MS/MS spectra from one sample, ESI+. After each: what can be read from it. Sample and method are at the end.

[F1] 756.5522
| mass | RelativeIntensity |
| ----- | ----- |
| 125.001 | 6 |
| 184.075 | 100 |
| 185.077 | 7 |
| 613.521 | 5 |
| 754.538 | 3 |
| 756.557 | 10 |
Fragments are those of a phosphatidylcholine. Mass fits PC 34:3, C42H78NO8P, as [M+H]+. Elutes at 606 s.
Assigned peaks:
184.075 = C5H15NO4P+
613.521 = C40H69O4+ loss of C2H10NO4P
756.557 = C42H79NO8P+ precursor

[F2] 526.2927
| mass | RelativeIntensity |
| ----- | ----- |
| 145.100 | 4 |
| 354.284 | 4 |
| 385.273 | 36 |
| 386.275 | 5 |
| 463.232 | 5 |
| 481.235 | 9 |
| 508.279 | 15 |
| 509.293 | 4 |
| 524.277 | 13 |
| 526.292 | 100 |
LPE 22:6, C27H44NO7P, [M+H]+; lysophosphatidylethanolamine by its class-specific fragments. Elutes at 415 s.
Assigned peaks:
145.100 = C11H13+
481.235 = C25H38O7P+ loss of C2H7N
526.292 = C27H45NO7P+ precursor

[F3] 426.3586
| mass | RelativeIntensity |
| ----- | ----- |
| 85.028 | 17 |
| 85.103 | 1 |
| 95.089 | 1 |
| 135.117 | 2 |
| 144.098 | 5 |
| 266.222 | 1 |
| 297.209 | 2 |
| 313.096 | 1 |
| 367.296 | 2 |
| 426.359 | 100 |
Composition C25H48NO4+; not identified further. Likely class: Fatty Acyls. Elutes at 475 s.
Assigned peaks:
85.028 = C4H5O2+
135.117 = C10H15+
426.359 = C25H48NO4+ precursor

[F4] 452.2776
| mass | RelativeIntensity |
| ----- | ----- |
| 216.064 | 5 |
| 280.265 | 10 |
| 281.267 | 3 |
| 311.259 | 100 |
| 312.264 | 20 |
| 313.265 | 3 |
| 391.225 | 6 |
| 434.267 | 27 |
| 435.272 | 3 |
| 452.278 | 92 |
[M+H]+ of LPE 16:1, C21H42NO7P (rule-based lipid annotation). Elutes at 395 s.
Assigned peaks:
216.064 = C5H15NO6P+
280.265 = C18H34NO+ loss of C3H9O6P
311.259 = C19H35O3+ loss of C2H8NO4P
391.225 = C19H36O6P+ loss of C2H7NO
434.267 = C21H41NO6P+ loss of H2O
452.278 = C21H43NO7P+ precursor

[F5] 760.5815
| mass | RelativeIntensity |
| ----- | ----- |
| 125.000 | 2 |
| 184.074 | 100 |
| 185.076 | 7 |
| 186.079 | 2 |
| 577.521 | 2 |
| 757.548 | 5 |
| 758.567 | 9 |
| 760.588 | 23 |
Ion C42H83NO8P+, likely [M+H]+ of C42H82NO8P; structure open. Elutes at 581 s.
Assigned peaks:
184.074 = C5H15NO4P+
760.588 = C42H83NO8P+ precursor

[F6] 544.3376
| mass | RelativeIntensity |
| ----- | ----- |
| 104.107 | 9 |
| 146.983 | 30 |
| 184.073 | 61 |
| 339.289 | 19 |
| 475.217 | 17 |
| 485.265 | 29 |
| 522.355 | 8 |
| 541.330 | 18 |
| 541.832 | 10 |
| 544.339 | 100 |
Composition C26H52NNaO7P+; not identified further. Likely class: Glycerophospholipids. Elutes at 442 s.
Assigned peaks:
104.107 = C5H14NO+
485.265 = C23H43NaO7P+ loss of C3H9N
544.339 = C26H52NNaO7P+ precursor

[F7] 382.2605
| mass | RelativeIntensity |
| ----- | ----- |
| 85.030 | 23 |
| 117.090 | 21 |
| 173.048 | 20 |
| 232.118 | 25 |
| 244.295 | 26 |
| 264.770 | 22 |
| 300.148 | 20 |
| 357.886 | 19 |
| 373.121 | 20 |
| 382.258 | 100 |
acylcarnitine; CAR 14:3;O; C21H35NO5; [M+H]+. Elutes at 294 s.
Assigned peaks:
85.030 = C4H5O2+
117.090 = C6H13O2+
173.048 = C10H7NO2+•
232.118 = C10H18NO5+ loss of C11H18
382.258 = C21H36NO5+ precursor

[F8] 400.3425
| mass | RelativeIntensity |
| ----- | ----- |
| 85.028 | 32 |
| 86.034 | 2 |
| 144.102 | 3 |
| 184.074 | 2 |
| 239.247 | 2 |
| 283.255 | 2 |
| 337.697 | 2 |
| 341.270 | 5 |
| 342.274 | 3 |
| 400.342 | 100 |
[M+H]+ of CAR 16:0, C23H45NO4 (rule-based lipid annotation). The spectrum gives chain length, not branching or attachment site. Elutes at 459 s.
Assigned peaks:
85.028 = C4H5O2+
144.102 = C7H14NO2+
341.270 = C20H37O4+ loss of C3H9N
400.342 = C23H46NO4+ precursor

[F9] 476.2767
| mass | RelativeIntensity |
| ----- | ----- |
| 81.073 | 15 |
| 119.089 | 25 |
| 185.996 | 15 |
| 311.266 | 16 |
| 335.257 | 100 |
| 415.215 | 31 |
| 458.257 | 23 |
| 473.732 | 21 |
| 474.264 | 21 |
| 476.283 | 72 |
The ion is best explained as C23H43NO7P+. Elutes at 388 s.
Assigned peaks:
185.996 = C6H5NO4P+
335.257 = C21H35O3+ loss of C2H8NO4P
415.215 = C20H34NO6P+•
476.283 = C23H43NO7P+ precursor

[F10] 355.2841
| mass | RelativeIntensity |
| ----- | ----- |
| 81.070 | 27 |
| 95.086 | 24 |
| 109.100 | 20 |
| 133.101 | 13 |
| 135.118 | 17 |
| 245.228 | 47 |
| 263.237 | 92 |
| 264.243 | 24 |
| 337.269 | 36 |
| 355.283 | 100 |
Ion C21H39O4+, likely [M+H]+ of C21H38O4; structure open. Likely class: Fatty Acyls. Elutes at 531 s.
Assigned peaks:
81.070 = C6H9+
95.086 = C7H11+
133.101 = C10H13+
135.118 = C10H15+
245.228 = C18H29+ loss of C3H10O4
263.237 = C18H31O+ loss of C3H8O3

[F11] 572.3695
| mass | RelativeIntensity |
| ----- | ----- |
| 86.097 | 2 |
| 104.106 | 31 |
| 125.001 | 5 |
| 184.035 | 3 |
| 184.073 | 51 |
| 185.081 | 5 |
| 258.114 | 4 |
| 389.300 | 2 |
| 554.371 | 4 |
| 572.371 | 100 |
Fragments are those of a lysophosphatidylcholine. Mass fits LPC 22:4, C30H54NO7P, as [M+H]+. Elutes at 458 s.
Assigned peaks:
86.097 = C5H12N+
125.001 = C2H6O4P+
184.073 = C5H15NO4P+
185.081 = C9H13O4+
258.114 = C15H16NO3+
572.371 = C30H55NO7P+ precursor

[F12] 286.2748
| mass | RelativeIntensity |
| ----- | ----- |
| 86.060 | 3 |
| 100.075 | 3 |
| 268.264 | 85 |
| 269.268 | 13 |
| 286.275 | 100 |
Ion C17H36NO2+, likely [M+H]+ of C17H35NO2; structure open. Elutes at 359 s.
Assigned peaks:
268.264 = C17H34NO+ loss of H2O
286.275 = C17H36NO2+ precursor

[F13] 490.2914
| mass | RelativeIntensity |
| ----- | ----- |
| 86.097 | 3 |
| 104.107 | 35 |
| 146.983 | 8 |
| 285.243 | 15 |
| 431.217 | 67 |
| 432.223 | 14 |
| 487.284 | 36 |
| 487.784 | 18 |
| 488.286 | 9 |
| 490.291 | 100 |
[M+Na]+ of LPC 14:0, C22H46NO7P. Elutes at 383 s.
Assigned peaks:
86.097 = C5H12N+
104.107 = C5H14NO+
146.983 = C2H5NaO4P+
285.243 = C17H33O3+
431.217 = C19H37NaO7P+ loss of C3H9N

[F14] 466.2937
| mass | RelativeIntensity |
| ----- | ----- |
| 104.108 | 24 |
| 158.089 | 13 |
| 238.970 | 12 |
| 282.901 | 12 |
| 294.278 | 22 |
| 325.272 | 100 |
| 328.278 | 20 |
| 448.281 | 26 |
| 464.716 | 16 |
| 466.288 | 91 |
Level 4: C22H45NO7P+. Elutes at 422 s.
Assigned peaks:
294.278 = C19H36NO+ loss of C3H9O6P
448.281 = C22H43NO6P+ loss of H2O

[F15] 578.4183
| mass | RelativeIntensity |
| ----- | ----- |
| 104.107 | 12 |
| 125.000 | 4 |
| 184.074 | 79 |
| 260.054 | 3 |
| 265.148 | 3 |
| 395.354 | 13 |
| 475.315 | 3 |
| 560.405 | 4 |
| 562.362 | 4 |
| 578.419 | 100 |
Fragments are those of a lysophosphatidylcholine. Mass fits LPC 22:1, C30H60NO7P, as [M+H]+. Elutes at 559 s.
Assigned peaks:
104.107 = C5H14NO+
125.000 = C2H6O4P+
184.074 = C5H15NO4P+
395.354 = C25H47O3+ loss of C5H14NO4P
560.405 = C30H59NO6P+ loss of H2O
578.419 = C30H61NO7P+ precursor

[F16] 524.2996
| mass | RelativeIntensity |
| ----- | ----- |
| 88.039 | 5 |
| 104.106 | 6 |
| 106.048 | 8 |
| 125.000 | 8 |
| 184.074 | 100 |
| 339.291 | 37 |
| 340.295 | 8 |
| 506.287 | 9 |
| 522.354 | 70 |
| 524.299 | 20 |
Ion C24H47NO9P+, likely [M+H]+ of C24H46NO9P; structure open. Likely class: Glycerophospholipids. Elutes at 445 s.
Assigned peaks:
88.039 = C3H6NO2+
104.106 = C5H14NO+
125.000 = C2H6O4P+
184.074 = C5H15NO4P+
339.291 = C21H39O3+ loss of C3H8NO6P
506.287 = C24H45NO8P+ loss of H2O
524.299 = C24H47NO9P+ precursor

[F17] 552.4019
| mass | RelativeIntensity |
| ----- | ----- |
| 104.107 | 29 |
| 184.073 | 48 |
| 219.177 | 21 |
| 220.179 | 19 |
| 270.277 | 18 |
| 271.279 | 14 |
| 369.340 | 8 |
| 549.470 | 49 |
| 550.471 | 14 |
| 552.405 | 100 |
Level 3: LPC 20:0 | C28H58NO7P | [M+H]+. Elutes at 552 s.
Assigned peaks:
104.107 = C5H14NO+
184.073 = C5H15NO4P+
369.340 = C26H43N+•
552.405 = C28H59NO7P+ precursor

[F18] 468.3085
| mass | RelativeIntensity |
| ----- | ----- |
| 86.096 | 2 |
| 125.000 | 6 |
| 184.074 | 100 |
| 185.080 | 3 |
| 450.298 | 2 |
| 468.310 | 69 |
Composition C22H47NO7P+; not identified further. Likely class: Glycerophospholipids. Elutes at 372 s.
Assigned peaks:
125.000 = C2H6O4P+
184.074 = C5H15NO4P+
468.310 = C22H47NO7P+ precursor

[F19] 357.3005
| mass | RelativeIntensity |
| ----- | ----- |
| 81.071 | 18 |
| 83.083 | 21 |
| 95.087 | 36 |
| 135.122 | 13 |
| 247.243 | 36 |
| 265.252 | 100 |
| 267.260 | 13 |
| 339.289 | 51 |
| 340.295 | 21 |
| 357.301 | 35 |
Composition C21H41O4+; not identified further. Elutes at 564 s.
Assigned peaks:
95.087 = C7H11+
247.243 = C18H31+ loss of C3H10O4
265.252 = C18H33O+ loss of C3H8O3
339.289 = C21H39O3+ loss of H2O
357.301 = C21H41O4+ precursor

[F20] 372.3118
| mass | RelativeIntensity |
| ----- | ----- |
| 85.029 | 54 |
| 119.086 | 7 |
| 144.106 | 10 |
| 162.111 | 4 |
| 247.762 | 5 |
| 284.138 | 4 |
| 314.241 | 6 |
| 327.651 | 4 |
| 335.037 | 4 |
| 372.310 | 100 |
Composition C21H42NO4+; not identified further. Likely class: Fatty Acyls. Elutes at 408 s.
Assigned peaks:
85.029 = C4H5O2+
119.086 = C9H11+
372.310 = C21H42NO4+ precursor

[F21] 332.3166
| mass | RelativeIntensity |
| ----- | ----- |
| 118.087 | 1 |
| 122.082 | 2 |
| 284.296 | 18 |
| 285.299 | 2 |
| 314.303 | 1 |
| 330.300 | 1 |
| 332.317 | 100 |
Ion C19H42NO3+, likely [M+H]+ of C19H41NO3; structure open. Elutes at 411 s.
Possible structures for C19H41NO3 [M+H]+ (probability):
CCCCCCCCCCCCCCC[N+]([O-])(CCO)CCO (in silico), p=0.20
other, p=0.80
Assigned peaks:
122.082 = C4H12NO3+
284.296 = C18H38NO+ loss of CH4O2
332.317 = C19H42NO3+ precursor

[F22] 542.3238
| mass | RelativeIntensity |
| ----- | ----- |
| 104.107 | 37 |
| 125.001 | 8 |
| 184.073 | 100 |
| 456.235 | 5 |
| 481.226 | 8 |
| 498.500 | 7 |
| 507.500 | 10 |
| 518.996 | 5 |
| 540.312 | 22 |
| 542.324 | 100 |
Fragments are those of a lysophosphatidylcholine. Mass fits LPC 20:5, C28H48NO7P, as [M+H]+. Double-bond position and branching are not determined. Elutes at 395 s.
Assigned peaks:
104.107 = C5H14NO+
125.001 = C2H6O4P+
184.073 = C5H15NO4P+
542.324 = C28H49NO7P+ precursor

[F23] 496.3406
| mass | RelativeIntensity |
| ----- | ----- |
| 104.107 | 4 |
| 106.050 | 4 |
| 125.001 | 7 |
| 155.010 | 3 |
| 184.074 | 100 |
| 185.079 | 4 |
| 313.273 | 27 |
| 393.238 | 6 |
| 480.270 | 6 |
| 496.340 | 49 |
Fragments are those of a lysophosphatidylcholine. Mass fits LPC 16:0, C24H50NO7P, as [M+H]+. Elutes at 430 s.
Assigned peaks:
104.107 = C5H14NO+
106.050 = C3H8NO3+
125.001 = C2H6O4P+
184.074 = C5H15NO4P+
313.273 = C19H37O3+ loss of C5H14NO4P
496.340 = C24H51NO7P+ precursor

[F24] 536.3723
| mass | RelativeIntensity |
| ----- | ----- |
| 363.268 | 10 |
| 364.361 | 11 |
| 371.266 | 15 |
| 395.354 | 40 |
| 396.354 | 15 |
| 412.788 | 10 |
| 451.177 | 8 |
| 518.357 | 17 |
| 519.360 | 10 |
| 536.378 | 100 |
Fragments are those of a lysophosphatidylethanolamine. Mass fits LPE 22:1, C27H54NO7P, as [M+H]+. Elutes at 550 s.
Assigned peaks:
363.268 = C19H40O4P+ loss of C8H15NO3
395.354 = C25H47O3+ loss of C2H8NO4P
536.378 = C27H55NO7P+ precursor

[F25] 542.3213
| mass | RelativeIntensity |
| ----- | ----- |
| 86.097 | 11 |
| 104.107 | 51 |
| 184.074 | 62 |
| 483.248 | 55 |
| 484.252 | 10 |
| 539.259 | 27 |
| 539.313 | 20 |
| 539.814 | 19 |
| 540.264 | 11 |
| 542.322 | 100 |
Composition C26H50NNaO7P+; not identified further. Likely class: Glycerophospholipids. Elutes at 417 s.
Assigned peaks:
86.097 = C5H12N+
104.107 = C5H14NO+
483.248 = C23H41NaO7P+ loss of C3H9N

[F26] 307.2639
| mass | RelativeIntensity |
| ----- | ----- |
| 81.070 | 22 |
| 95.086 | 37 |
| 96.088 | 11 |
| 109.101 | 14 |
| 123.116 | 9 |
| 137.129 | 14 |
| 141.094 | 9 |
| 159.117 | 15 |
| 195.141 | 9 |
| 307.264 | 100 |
Composition C20H35O2+; not identified further. Elutes at 593 s.
Assigned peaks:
81.070 = C6H9+
95.086 = C7H11+
109.101 = C8H13+ loss of C12H22O2
123.116 = C9H15+ loss of C11H20O2
159.117 = C12H15+ loss of C8H20O2
307.264 = C20H35O2+ precursor

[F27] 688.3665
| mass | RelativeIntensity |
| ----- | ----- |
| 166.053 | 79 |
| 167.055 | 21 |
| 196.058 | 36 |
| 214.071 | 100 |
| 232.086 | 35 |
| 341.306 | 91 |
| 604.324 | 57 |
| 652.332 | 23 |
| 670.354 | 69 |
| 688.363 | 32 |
Formula C39H47F2N5O4 ([M+H]+), rings plus double bonds: 18. No structure assigned. Elutes at 473 s.
Assigned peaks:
196.058 = C10H8F2NO+
214.071 = C7H10N4O4+•
670.354 = C39H46F2N5O3+ loss of H2O
688.363 = C39H48F2N5O4+ precursor

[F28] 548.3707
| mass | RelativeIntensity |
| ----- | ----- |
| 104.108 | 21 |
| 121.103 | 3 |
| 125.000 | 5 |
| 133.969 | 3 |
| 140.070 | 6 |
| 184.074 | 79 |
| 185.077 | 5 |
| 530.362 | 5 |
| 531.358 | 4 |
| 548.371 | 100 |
lysophosphatidylcholine; LPC 20:2; C28H54NO7P; [M+H]+. Elutes at 465 s.
Assigned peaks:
104.108 = C5H14NO+
125.000 = C2H6O4P+
184.074 = C5H15NO4P+
530.362 = C28H53NO6P+ loss of H2O
548.371 = C28H55NO7P+ precursor

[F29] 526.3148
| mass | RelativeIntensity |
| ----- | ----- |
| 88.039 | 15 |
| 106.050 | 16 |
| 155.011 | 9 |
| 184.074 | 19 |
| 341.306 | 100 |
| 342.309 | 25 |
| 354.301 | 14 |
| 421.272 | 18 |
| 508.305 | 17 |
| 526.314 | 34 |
Composition C24H49NO9P+; not identified further. Elutes at 486 s.
Assigned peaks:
88.039 = C3H6NO2+
106.050 = C3H8NO3+
155.011 = C3H8O5P+
184.074 = C5H15NO4P+
341.306 = C21H41O3+ loss of C3H8NO6P
354.301 = C21H40NO3+ loss of C3H9O6P
421.272 = C21H42O6P+ loss of C3H7NO3
508.305 = C24H47NO8P+ loss of H2O
526.314 = C24H49NO9P+ precursor

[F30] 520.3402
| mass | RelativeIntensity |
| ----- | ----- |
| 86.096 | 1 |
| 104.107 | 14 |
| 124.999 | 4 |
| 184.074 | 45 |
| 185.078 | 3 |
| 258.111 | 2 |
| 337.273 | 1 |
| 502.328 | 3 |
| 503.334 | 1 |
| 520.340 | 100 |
Level 3: LPC 18:2 | C26H50NO7P | [M+H]+. Elutes at 417 s.
Assigned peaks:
104.107 = C5H14NO+
124.999 = C2H6O4P+
184.074 = C5H15NO4P+
502.328 = C26H49NO6P+ loss of H2O
520.340 = C26H51NO7P+ precursor

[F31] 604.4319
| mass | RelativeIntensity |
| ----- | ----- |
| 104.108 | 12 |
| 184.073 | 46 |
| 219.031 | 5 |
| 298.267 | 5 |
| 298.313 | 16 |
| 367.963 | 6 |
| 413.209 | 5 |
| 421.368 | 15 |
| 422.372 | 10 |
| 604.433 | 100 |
Level 3: LPC 24:2 | C32H62NO7P | [M+H]+. Elutes at 576 s.
Assigned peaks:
104.108 = C5H14NO+
184.073 = C5H15NO4P+
421.368 = C27H49O3+ loss of C5H14NO4P
604.433 = C32H63NO7P+ precursor

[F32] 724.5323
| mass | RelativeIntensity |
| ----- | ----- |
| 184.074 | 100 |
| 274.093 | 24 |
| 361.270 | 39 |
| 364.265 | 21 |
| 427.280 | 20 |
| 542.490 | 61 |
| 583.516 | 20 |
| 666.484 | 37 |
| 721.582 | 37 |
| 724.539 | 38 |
Level 4: C41H75NO7P+. Elutes at 543 s.
Assigned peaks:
184.074 = C5H15NO4P+
364.265 = C25H34NO+
427.280 = C20H44O7P+
666.484 = C38H69NO6P+ loss of C3H6O

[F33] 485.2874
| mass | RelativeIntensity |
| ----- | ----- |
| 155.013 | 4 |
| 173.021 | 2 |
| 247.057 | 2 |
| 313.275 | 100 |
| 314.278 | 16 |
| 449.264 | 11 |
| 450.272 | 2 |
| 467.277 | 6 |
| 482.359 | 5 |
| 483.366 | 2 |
LPG 16:0, C22H45O9P, [M+H]+ (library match). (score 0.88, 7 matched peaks). Elutes at 452 s.
Assigned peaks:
173.021 = C3H10O6P+
247.057 = C6H16O8P+
313.275 = C19H37O3+ loss of C3H9O6P
449.264 = C22H42O7P+ loss of 2 H2O

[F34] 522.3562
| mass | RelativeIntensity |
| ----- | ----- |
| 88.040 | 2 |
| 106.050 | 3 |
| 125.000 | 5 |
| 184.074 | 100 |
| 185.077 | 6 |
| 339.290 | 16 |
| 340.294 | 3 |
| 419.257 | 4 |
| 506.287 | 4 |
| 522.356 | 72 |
Composition C26H53NO7P+; not identified further. Likely class: Glycerophospholipids. Elutes at 443 s.
Assigned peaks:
125.000 = C2H6O4P+
184.074 = C5H15NO4P+
339.290 = C21H39O3+ loss of C5H14NO4P
522.356 = C26H53NO7P+ precursor

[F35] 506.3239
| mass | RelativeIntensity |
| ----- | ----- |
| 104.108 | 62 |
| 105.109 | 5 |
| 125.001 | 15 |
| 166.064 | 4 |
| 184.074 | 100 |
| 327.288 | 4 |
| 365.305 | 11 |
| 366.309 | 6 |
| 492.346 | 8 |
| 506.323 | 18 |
Composition C25H49NO7P+; not identified further. Likely class: Glycerophospholipids. Elutes at 464 s.
Assigned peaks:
104.108 = C5H14NO+
125.001 = C2H6O4P+
184.074 = C5H15NO4P+
365.305 = C23H41O3+ loss of C2H8NO4P
506.323 = C25H49NO7P+ precursor

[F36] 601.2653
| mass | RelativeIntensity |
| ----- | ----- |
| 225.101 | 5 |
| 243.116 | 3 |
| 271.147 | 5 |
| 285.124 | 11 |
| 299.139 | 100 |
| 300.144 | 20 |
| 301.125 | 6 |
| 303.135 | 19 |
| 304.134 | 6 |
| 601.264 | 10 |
Composition C33H37N4O7+; not identified further. Likely class: Tetrapyrroles and derivatives. Elutes at 310 s.
Assigned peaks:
225.101 = C14H13N2O+
271.147 = C21H19+
285.124 = C16H17N2O3+
299.139 = C17H19N2O3+
303.135 = C16H19N2O4+
304.134 = C20H18NO2+
601.264 = C33H37N4O7+ precursor

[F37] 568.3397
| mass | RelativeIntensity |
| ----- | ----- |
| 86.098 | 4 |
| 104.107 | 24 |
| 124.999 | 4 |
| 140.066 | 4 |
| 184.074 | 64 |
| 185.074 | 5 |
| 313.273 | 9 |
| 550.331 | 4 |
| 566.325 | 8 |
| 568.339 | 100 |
lysophosphatidylcholine; LPC 22:6; C30H50NO7P; [M+H]+. Elutes at 422 s.
Assigned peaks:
86.098 = C5H12N+
104.107 = C5H14NO+
124.999 = C2H6O4P+
184.074 = C5H15NO4P+
313.273 = C19H37O3+
550.331 = C30H49NO6P+ loss of H2O
568.339 = C30H51NO7P+ precursor

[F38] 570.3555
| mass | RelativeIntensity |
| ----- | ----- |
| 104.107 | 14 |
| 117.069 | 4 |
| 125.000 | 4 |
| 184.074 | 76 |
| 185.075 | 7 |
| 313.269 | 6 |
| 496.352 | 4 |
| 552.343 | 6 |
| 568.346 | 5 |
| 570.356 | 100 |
Fragments are those of a lysophosphatidylcholine. Mass fits LPC 22:5, C30H52NO7P, as [M+H]+. Elutes at 434 s.
Assigned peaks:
104.107 = C5H14NO+
125.000 = C2H6O4P+
184.074 = C5H15NO4P+
552.343 = C30H51NO6P+ loss of H2O
570.356 = C30H53NO7P+ precursor

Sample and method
Source: Mus musculus
Acquired on: Bruker impact HD (Q-TOF)
Preparation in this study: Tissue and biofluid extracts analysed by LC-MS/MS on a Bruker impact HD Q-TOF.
Treatment: poly(I:C) (maternal immune stimulation)
Time: embryonic day 17.5
Material: fetal intestine
Dataset: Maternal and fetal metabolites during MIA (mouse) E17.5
Tags: Microbiome, pregnancy, fetomaternal
